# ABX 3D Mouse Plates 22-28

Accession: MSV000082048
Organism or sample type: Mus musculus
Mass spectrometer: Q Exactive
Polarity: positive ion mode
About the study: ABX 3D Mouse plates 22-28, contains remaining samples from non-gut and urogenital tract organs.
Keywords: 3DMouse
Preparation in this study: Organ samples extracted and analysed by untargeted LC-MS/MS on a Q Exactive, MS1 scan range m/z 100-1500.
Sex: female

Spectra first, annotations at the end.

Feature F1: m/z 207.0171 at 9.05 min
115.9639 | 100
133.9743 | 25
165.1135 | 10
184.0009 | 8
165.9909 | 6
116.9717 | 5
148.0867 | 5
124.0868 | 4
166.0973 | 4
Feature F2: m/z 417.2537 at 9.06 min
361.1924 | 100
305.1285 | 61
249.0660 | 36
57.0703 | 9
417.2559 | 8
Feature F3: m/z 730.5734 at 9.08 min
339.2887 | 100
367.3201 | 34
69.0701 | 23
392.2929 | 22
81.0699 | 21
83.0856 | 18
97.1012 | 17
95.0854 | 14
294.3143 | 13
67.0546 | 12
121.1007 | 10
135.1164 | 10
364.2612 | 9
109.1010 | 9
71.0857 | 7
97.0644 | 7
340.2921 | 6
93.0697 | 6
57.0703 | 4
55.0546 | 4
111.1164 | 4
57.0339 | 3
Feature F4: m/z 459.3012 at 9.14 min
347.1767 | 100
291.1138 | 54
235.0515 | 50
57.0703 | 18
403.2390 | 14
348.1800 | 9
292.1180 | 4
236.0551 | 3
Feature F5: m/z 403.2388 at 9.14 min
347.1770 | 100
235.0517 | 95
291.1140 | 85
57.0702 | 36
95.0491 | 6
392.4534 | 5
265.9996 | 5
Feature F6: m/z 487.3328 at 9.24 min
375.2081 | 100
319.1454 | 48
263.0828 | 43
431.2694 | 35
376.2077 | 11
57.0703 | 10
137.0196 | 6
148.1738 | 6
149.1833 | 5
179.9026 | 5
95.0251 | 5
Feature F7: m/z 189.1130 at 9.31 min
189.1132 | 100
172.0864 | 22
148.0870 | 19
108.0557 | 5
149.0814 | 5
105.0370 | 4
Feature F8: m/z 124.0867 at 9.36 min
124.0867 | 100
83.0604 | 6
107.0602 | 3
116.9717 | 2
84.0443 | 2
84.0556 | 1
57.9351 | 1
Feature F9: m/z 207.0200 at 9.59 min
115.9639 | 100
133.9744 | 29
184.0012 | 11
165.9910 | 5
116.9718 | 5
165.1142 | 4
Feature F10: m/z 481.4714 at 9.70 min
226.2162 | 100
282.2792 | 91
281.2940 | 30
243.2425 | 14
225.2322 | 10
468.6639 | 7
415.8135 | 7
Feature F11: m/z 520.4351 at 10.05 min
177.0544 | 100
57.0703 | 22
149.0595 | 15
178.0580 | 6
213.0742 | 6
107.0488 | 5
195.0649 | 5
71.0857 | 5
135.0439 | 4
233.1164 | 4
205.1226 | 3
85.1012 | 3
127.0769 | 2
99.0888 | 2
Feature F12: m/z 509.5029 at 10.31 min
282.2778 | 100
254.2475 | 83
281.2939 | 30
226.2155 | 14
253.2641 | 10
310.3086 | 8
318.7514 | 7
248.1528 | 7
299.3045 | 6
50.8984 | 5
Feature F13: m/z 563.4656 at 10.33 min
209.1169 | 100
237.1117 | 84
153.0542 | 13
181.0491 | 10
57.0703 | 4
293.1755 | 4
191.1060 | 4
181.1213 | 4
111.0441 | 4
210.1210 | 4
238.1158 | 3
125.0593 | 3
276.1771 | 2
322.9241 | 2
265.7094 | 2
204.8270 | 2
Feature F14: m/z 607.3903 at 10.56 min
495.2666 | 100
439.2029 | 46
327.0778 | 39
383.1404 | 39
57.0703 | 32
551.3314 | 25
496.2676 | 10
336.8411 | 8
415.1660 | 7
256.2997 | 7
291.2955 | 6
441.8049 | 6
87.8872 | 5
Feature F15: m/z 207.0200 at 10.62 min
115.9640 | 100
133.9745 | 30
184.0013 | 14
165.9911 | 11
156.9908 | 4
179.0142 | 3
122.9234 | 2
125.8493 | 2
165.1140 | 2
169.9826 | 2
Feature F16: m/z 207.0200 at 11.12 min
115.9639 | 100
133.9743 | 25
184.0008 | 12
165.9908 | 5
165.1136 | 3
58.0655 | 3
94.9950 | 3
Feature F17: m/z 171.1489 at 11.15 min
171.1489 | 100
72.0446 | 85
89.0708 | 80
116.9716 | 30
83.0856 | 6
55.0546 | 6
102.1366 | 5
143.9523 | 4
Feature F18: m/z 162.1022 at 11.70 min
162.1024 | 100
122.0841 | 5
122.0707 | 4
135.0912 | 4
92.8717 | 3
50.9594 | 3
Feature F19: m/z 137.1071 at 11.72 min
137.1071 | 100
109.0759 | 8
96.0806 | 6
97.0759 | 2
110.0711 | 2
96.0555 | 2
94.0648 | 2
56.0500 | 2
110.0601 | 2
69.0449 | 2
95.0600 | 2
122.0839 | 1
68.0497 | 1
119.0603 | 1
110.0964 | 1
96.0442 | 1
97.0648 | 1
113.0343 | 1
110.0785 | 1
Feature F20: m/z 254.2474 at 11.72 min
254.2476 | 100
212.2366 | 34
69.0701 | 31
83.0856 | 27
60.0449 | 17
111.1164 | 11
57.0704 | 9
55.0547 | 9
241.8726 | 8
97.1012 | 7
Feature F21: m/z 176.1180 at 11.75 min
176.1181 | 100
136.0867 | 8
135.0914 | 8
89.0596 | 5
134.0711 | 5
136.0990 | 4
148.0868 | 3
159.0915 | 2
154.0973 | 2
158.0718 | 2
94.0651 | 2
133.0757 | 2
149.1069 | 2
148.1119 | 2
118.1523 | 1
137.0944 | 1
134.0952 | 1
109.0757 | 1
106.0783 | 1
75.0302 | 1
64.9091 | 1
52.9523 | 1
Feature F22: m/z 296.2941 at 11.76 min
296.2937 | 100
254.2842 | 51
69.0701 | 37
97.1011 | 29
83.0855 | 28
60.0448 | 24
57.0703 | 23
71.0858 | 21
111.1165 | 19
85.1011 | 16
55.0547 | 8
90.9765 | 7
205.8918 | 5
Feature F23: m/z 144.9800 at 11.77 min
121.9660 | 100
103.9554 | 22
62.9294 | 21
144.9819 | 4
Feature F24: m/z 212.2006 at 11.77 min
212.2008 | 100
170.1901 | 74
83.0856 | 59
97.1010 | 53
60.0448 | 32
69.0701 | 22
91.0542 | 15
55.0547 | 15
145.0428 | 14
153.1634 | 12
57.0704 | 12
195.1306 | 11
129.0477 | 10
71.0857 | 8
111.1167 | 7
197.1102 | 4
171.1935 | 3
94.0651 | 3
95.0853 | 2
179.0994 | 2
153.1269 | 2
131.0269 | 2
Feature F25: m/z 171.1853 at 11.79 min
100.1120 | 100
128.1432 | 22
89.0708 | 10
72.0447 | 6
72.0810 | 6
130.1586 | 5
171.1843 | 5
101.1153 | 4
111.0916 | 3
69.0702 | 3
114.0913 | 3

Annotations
F1 (207.0171): Unknown.
F2 (417.2537): Likely formula C25H37O3P ([M+H]+, ion C25H38O3P+).
Assigned peaks: 57.0703 C4H9+ | 305.1285 C17H22O3P+ | 361.1924 C21H30O3P+ | 417.2559 precursor
Candidates for C25H37O3P [M+H]+, with the chance of each: CC(C)(C)c1ccc(OP(C)(=O)Oc2ccc(C(C)(C)C)cc2C(C)(C)C)cc1 (in silico), p=0.08 | Cc1ccc(OP(O)Oc2ccc(C(C)(C)C)cc2C(C)(C)C)c(C(C)(C)C)c1, p=0.05 | Cc1cc(C(C)(C)C)ccc1OP(O)Oc1ccc(C(C)(C)C)cc1C(C)(C)C, p=0.04 | something else, p=0.83
F3 (730.5734): Composition C41H81NO7P+; not identified further. Likely class: Glycerophospholipids.
Assigned peaks: 55.0546 C4H7+ | 57.0703 C4H9+ | 67.0546 C5H7+ | 69.0701 C5H9+ | 71.0857 C5H11+ | 81.0699 C6H9+ | 83.0856 C6H11+ | 93.0697 C7H9+ | 95.0854 C7H11+ | 97.0644 C6H9O+ | 97.1012 C7H13+ | 109.1010 C8H13+ | 121.1007 C9H13+ | 135.1164 C10H15+ | 294.3143 C20H40N+ | 339.2887 C21H39O3+ | 364.2612 C18H39NO4P+ | 367.3201 C23H43O3+
F4 (459.3012): Likely formula C28H43O3P ([M+H]+, ion C28H44O3P+). Likely class: Benzene and substituted derivatives.
Assigned peaks: 57.0703 C4H9+ | 235.0515 C12H12O3P+ | 291.1138 C16H20O3P+ | 347.1767 C20H28O3P+ | 403.2390 C24H36O3P+
Candidates for C28H43O3P [M+H]+, with the chance of each: bis(2,4-ditert-butylphenyl) hydrogen phosphite, CC(C)(C)c1ccc(OP(O)Oc2ccc(C(C)(C)C)cc2C(C)(C)C)c(C(C)(C)C)c1, p=0.49 | bis(3,5-ditert-butylphenyl) hydrogen phosphite, CC(C)(C)c1cc(OP(O)Oc2cc(C(C)(C)C)cc(C(C)(C)C)c2)cc(C(C)(C)C)c1, p=0.03 | bis(3,4-ditert-butylphenyl) hydrogen phosphite, CC(C)(C)c1ccc(OP(O)Oc2ccc(C(C)(C)C)c(C(C)(C)C)c2)cc1C(C)(C)C, p=0.03 | something else, p=0.45
F5 (403.2388): Likely formula C24H35O3P ([M+H]+, ion C24H36O3P+). Likely class: Benzene and substituted derivatives.
Assigned peaks: 57.0702 C4H9+ | 235.0517 C12H12O3P+ | 291.1140 C16H20O3P+ | 347.1770 C20H28O3P+
Candidates for C24H35O3P [M+H]+, with the chance of each: CC(C)(C)c1ccc(OP(O)Oc2ccc(C(C)(C)C)cc2C(C)(C)C)cc1, p=0.12 | CC(C)(C)c1ccc(OP(O)Oc2ccccc2C(C)(C)C)c(C(C)(C)C)c1, p=0.09 | CCCCOP(Oc1ccc(C(C)(C)C)cc1)Oc1ccc(C(C)(C)C)cc1 (in silico), p=0.04 | something else, p=0.75
F6 (487.3328): Likely formula C30H47O3P ([M+H]+, ion C30H48O3P+). Likely class: Benzene and substituted derivatives. Confidence 0.97.
Assigned peaks: 57.0703 C4H9+ | 263.0828 C14H16O3P+ | 319.1454 C18H24O3P+ | 375.2081 C22H32O3P+ | 431.2694 C26H40O3P+
Candidates for C30H47O3P [M+H]+, with the chance of each: CCP(=O)(Oc1ccc(C(C)(C)C)cc1C(C)(C)C)Oc1ccc(C(C)(C)C)cc1C(C)(C)C (in silico), p=0.08 | bis(2,4-ditert-butyl-6-methylphenyl) hydrogen phosphite, Cc1cc(C(C)(C)C)cc(C(C)(C)C)c1OP(O)Oc1c(C)cc(C(C)(C)C)cc1C(C)(C)C, p=0.06 | bis(2,4-ditert-butylphenyl) ethyl phosphite, CCOP(Oc1ccc(C(C)(C)C)cc1C(C)(C)C)Oc1ccc(C(C)(C)C)cc1C(C)(C)C, p=0.04 | bis(2,6-ditert-butyl-4-methylphenyl) hydrogen phosphite, Cc1cc(C(C)(C)C)c(OP(O)Oc2c(C(C)(C)C)cc(C)cc2C(C)(C)C)c(C(C)(C)C)c1, p=0.04 | something else, p=0.78
F7 (189.1130): Composition C10H13N4+; not identified further. Confidence 0.98.
Assigned peaks: 108.0557 C5H6N3+ | 148.0870 C8H10N3+ | 149.0814 C7H9N4+ | 172.0864 C10H10N3+ | 189.1132 precursor
F8 (124.0867): Composition C6H10N3+; not identified further. Likely class: Diazines. Confidence 1.00.
Assigned peaks: 83.0604 C4H7N2+ | 84.0556 C3H6N3+ | 107.0602 C6H7N2+ | 124.0867 precursor
F9 (207.0200): No confident match or formula.
F10 (481.4714): Likely formula C30H60N2O2 ([M+H]+, ion C30H61N2O2+).
Assigned peaks: 225.2322 C14H29N2+ | 226.2162 C14H28NO+ | 243.2425 C14H31N2O+ | 281.2940 C18H37N2+ | 282.2792 C18H36NO+
Candidates for C30H60N2O2 [M+H]+, with the chance of each: CCCCCCCCCCCCCCCC(=O)NCCNC(=O)CCCCCCCCCCC (in silico), p=0.18 | something else, p=0.82
F11 (520.4351): Likely formula C32H54O4 ([M+NH4]+, ion C32H58NO4+). Confidence 0.97.
Assigned peaks: 57.0703 C4H9+ | 71.0857 C5H11+ | 107.0488 C7H7O+ | 135.0439 C8H7O2+ | 149.0595 C9H9O2+ | 177.0544 C10H9O3+ | 195.0649 C10H11O4+ | 233.1164 C14H17O3+
F12 (509.5029): Likely formula C32H64N2O2 ([M+H]+, ion C32H65N2O2+).
Assigned peaks: 226.2155 C14H28NO+ | 253.2641 C16H33N2+ | 254.2475 C16H32NO+ | 281.2939 C18H37N2+ | 282.2778 C18H36NO+ | 299.3045 C18H39N2O+
Candidates for C32H64N2O2 [M+H]+, with the chance of each: N-[2-(tetradecanoylamino)ethyl]hexadecanamide, CCCCCCCCCCCCCCCC(=O)NCCNC(=O)CCCCCCCCCCCCC, p=0.50 | something else, p=0.50
F13 (563.4656): Composition C35H63O5+; not identified further.
Assigned peaks: 57.0703 C4H9+ | 153.0542 C8H9O3+ | 181.0491 C9H9O4+ | 209.1169 C12H17O3+ | 237.1117 C13H17O4+
F14 (607.3903): Likely formula C38H55O4P ([M+H]+, ion C38H56O4P+). Likely class: Organic phosphoric acids and derivatives. Confidence 0.96.
Assigned peaks: 57.0703 C4H9+ | 327.0778 C18H16O4P+ | 383.1404 C22H24O4P+ | 439.2029 C26H32O4P+ | 495.2666 C30H40O4P+
Candidates for C38H55O4P [M+H]+, with the chance of each: CC(C)(C)c1ccc(OP(=O)(Oc2ccc(C(C)(C)C)cc2C(C)(C)C)Oc2ccc(C(C)(C)C)cc2C(C)(C)C)cc1 (in silico), p=0.15 | (2-tert-butylphenyl) bis(2,4-ditert-butylphenyl) phosphate, CC(C)(C)c1ccc(OP(=O)(Oc2ccccc2C(C)(C)C)Oc2ccc(C(C)(C)C)cc2C(C)(C)C)c(C(C)(C)C)c1, p=0.14 | something else, p=0.71
F15 (207.0200): Unknown.
F16 (207.0200): No annotation.
F17 (171.1489): Likely formula C9H18N2O ([M+H]+, ion C9H19N2O+).
Assigned peaks: 55.0546 C4H7+ | 72.0446 C3H6NO+ | 83.0856 C6H11+ | 89.0708 C3H9N2O+ | 171.1489 precursor
Candidates for C9H18N2O [M+H]+, with the chance of each: 3-Cyclohexyl-1,1-dimethylurea, CN(C)C(=O)NC1CCCCC1, p=0.42 | something else, p=0.58
F18 (162.1022): Likely formula C9H11N3 ([M+H]+, ion C9H12N3+). Confidence 0.94.
Assigned peaks: 122.0707 C6H8N3+ | 122.0841 C7H10N2+• | 135.0912 C8H11N2+ | 162.1024 precursor
Candidates for C9H11N3 [M+H]+, with the chance of each: 2-[(4,6-dimethyl-2-pyridinyl)amino]acetonitrile, Cc1cc(C)nc(NCC#N)c1, p=0.33 | N#CCc1ncn2c1CCCC2, p=0.03 | something else, p=0.64
F19 (137.1071): Composition C8H13N2+; not identified further.
Assigned peaks: 56.0500 C3H6N+ | 68.0497 C4H6N+ | 69.0449 C3H5N2+ | 94.0648 C6H8N+ | 95.0600 C5H7N2+ | 96.0806 C6H10N+ | 97.0759 C5H9N2+ | 109.0759 C6H9N2+ | 110.0964 C7H12N+ | 122.0839 C7H10N2+• | 137.1071 precursor
F20 (254.2474): Composition C16H32NO+; not identified further. Confidence 1.00.
Assigned peaks: 55.0547 C4H7+ | 57.0704 C4H9+ | 60.0449 C2H6NO+ | 69.0701 C5H9+ | 83.0856 C6H11+ | 97.1012 C7H13+ | 111.1164 C8H15+ | 212.2366 C14H30N+ | 254.2476 precursor
F21 (176.1180): Composition C10H14N3+; not identified further.
Assigned peaks: 94.0651 C6H8N+ | 106.0783 C8H10+• | 109.0757 C6H9N2+ | 133.0757 C8H9N2+ | 134.0711 C7H8N3+ | 134.0952 C9H12N+ | 135.0914 C8H11N2+ | 136.0867 C7H10N3+ | 136.0990 C8H12N2+• | 148.0868 C8H10N3+ | 149.1069 C9H13N2+ | 159.0915 C10H11N2+ | 176.1181 precursor
F22 (296.2941): Composition C19H38NO+; not identified further.
Assigned peaks: 55.0547 C4H7+ | 57.0703 C4H9+ | 60.0448 C2H6NO+ | 69.0701 C5H9+ | 71.0858 C5H11+ | 83.0855 C6H11+ | 85.1011 C6H13+ | 97.1011 C7H13+ | 111.1165 C8H15+ | 254.2842 C17H36N+ | 296.2937 precursor
F23 (144.9800): No confident match or formula.
F24 (212.2006): Composition C13H26NO+; not identified further.
Assigned peaks: 55.0547 C4H7+ | 57.0704 C4H9+ | 60.0448 C2H6NO+ | 69.0701 C5H9+ | 71.0857 C5H11+ | 83.0856 C6H11+ | 91.0542 C7H7+ | 94.0651 C6H8N+ | 97.1010 C7H13+ | 111.1167 C8H15+ | 153.1634 C11H21+ | 170.1901 C11H24N+ | 212.2008 precursor
F25 (171.1853): Composition C10H23N2+; not identified further.
Assigned peaks: 72.0810 C4H10N+ | 100.1120 C6H14N+ | 128.1432 C8H18N+ | 130.1586 C8H20N+ | 171.1843 precursor
